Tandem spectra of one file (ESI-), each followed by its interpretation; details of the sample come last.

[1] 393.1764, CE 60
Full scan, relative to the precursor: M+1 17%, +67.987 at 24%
>33%: 59.0139 [C2H3O2-],71.0138 [C3H3O2-],89.0245 [C3H5O3-]. 8-33%: 78.9591,85.0295 [C4H5O2-],96.9694,98.0297,101.0246 [C4H5O3-],113.0244 [C5H5O3-],119.0350 [C4H7O4-],193.8146,305.2707.
Identity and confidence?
Ion formula C17H29O10-; adduct and structure open. RT 5.0 min.

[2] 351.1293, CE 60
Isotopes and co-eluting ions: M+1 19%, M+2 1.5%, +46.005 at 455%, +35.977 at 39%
>33%: 59.0139 [C2H3O2-],85.0659 [C5H9O-]. 8-33%: 69.0344 [C4H5O-],71.0138 [C3H3O2-],73.0297 [C3H5O2-],83.0139 [C4H3O2-],113.0244 [C5H5O3-],113.0606 [C6H9O2-],115.0399 [C5H7O3-]. <8%: 66.9389,85.0294 [C4H5O2-],89.0242 [C3H5O3-],101.0245 [C4H5O3-],102.0409,117.0341 [C8H5O-],119.0500,129.0554 [C6H9O3-],139.0405 [C7H7O3-],145.0297 [C9H5O2-],157.0513,171.0663,181.0519,278.3275.
Which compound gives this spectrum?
Ion C14H23O10-, likely [M-H]- of C14H24O10; structure open. RT 5.0 min.

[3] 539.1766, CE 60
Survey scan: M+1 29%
>33%: 135.0453 [C8H7O2-]. 8-33%: 59.0138 [C2H3O2-],73.0296 [C3H5O2-],91.0552 [C7H7-],107.0503 [C7H7O-],121.0297 [C7H5O2-],134.0375 [C8H6O2-•],146.0376 [C9H6O2-•],149.0606 [C9H9O2-],179.0714 [C10H11O3-],181.0508 [C9H9O4-],195.0663 [C10H11O4-],221.0459 [C11H9O5-],329.1040 [C18H17O6-]. <8%: 68.9957,83.0139,93.0347 [C6H5O-],108.0217,109.0296 [C6H5O2-],117.0347,119.0507,133.0299,136.0528,137.0612 [C8H9O2-],145.0296 [C9H5O2-],150.0323,161.0613,163.0401,164.0483,177.0560 [C10H9O3-],223.0615 [C11H11O5-],235.0622 [C12H11O5-],277.0722,358.2404,365.9684,371.1152.
Identity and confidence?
Ion C25H31O13-, likely [M-H]- of C25H32O13; structure open. RT 5.0 min.

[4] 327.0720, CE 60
>33%: 59.0139 [C2H3O2-],147.0452 [C9H7O2-]. 8-33%: 71.0139 [C3H3O2-],85.0295 [C4H5O2-],89.0245 [C3H5O3-],101.0244 [C4H5O3-],103.0554 [C8H7-],119.0352 [C4H7O4-],165.0558 [C9H9O3-]. <8%: 57.0344,72.9932 [C2HO3-],83.0139,113.0245 [C5H5O3-],119.0500 [C8H7O-].
Which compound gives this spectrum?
Ion C14H15O9-, likely [M-H]- of C14H16O9; structure open. RT 4.9 min.

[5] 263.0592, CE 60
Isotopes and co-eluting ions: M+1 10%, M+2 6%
>33%: 263.0596 [C10H15O6S- precursor]. 8-33%: 79.9575,80.9652 [HO3S-],96.9601 [HO4S-],165.0921 [C10H13O2- (loss of H2O4S)]. <8%: 78.9592,85.9866,90.9398,94.9807,95.0504 [C6H7O-],109.1163,121.0281,121.0660 [C8H9O-],122.9759 [C2H3O4S-],126.9045,127.0764 [C7H11O2-],135.0816 [C9H11O-],137.0974 [C9H13O-],139.0766 [C8H11O2-],147.0815,149.0608 [C9H9O2-],185.1415,239.8404,253.8875.
What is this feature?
Ion formula C10H15O6S-; adduct and structure open. RT 5.0 min.

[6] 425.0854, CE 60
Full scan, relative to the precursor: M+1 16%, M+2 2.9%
>33%: 59.0139 [C2H3O2-],78.9591 [O3P-],96.9697 [H2O4P-],147.0453 [C9H7O2-],327.1088 [C15H19O8- (loss of H3PO4)]. 8-33%: 71.0139 [C3H3O2-],89.0245 [C3H5O3-],101.0247 [C4H5O3-],119.0350 [C4H7O4-],165.0559 [C9H9O3-]. <8%: 72.9930,83.0140,85.0296 [C4H5O2-],96.9599,103.0552,113.0246 [C5H5O3-],119.0504 [C8H7O-].
Best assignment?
Ion C15H22O12P-; neutral C15H23O12P, RDBE 5; structure open. RT 4.9 min.

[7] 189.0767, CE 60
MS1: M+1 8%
>33%: 85.0660 [C5H9O-]. 8-33%: 115.0400 [C5H7O3- (loss of C3H6O2)]. <8%: 92.9959,113.0605 [C6H9O2- (loss of C2H4O3)],132.9178,137.9609,144.8983,149.8889.
What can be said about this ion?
Ion formula C8H13O5-; adduct and structure open. RT 5.0 min.

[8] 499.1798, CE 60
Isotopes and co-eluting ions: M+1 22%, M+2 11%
>33%: 68.9958 [CH2NaO2-],112.9857 [C2H2NaO4-].
Identity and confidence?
Ion formula C21H32NaO12-; adduct and structure open. This ion alone may not settle the call. RT 5.1 min.

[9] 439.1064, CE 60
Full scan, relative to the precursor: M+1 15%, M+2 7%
>33%: 96.9601 [HO4S-]. 8-33%: 79.9575,439.1071 [C20H23O9S- precursor]. <8%: 78.9592,95.9525,110.9759.
Which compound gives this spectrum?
Ion C20H23O9S-, likely [M-H]- of C20H24O9S; structure open. RT 5.0 min.
Structure candidates for C20H24O9S [M-H]-, most likely first: 13% COc1cc(CC2COC(c3ccc(O)c(OC)c3)C2COS(=O)(=O)O)ccc1O (in silico) | 5% COc1cc(C2c3cc(O)c(OC)cc3CC(CO)C2COS(=O)(=O)O)ccc1O | 82% not listed

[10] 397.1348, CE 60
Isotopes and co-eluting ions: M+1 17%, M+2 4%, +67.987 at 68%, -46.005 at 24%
>33%: 59.0139 [C2H3O2-],85.0659 [C5H9O-]. 8-33%: 69.0347 [C4H5O-],71.0139 [C3H3O2-],73.0295 [C3H5O2-],83.0139 [C4H3O2-],101.0245 [C4H5O3-],113.0245 [C5H5O3-],113.0608 [C6H9O2-],115.0401 [C5H7O3-]. <8%: 75.0088,85.0296 [C4H5O2-],89.0243,95.0139,119.0353,129.0558 [C6H9O3-],131.0350,139.0400,157.0509,171.0670,189.0768 [C8H13O5-],229.0713.
What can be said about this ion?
Ion formula C15H25O12-; adduct and structure open. RT 4.9 min.

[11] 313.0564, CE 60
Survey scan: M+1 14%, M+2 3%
>33%: 71.0139 [C3H3O2-],121.0296 [C7H5O2-],153.0560 [C8H9O3-],197.0457 [C9H9O5-]. 8-33%: 78.0112,78.9592,85.0659 [C5H9O-],89.0034,106.0062,115.0039 [C4H3O4-],123.0088,131.0714,136.9324,138.0321 [C7H6O3-•]. <8%: 63.0240,91.0189,95.0140 [C5H3O2-],166.9989,171.0515,180.9224,182.0219.
Identity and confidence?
Ion C13H13O9-, likely [M-H]- of C13H14O9; structure open. Class: Benzene and substituted derivatives. RT 5.1 min.
Structure candidates for C13H14O9 [M-H]-, most likely first: 22% COc1cc(C(=O)OC(CC(=O)O)C(=O)O)cc(OC)c1O (in silico) | 78% not listed

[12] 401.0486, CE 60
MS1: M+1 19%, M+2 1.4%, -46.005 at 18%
>33%: 68.9958 [CF3-],112.9856 [C2F3O2-]. 8-33%: 125.0245 [C6H5O3-],259.0612 [C14H11O5-],287.0562 [C15H11O6-]. <8%: 57.0346 [C3H5O-],65.0033,83.0140,152.0117,177.0564.
Which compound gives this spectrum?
Ion formula C17H12F3O8-; adduct and structure open. This ion alone may not settle the call. RT 5.0 min.

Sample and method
Organism or sample type: Quercus ilex
MS platform: Thermo Q Exactive Orbitrap
Study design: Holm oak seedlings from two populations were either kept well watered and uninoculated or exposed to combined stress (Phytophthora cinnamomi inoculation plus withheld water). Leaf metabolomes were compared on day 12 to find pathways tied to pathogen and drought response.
Sample: time: day 12; treatment: combined stress (P. cinnamomi inoculation plus drought); material: leaf; method: negative mode; chromatography: Reversed phase; ACQUITY UPLC BEH C18 (100 x 2.1mm,1.7um)
Dataset: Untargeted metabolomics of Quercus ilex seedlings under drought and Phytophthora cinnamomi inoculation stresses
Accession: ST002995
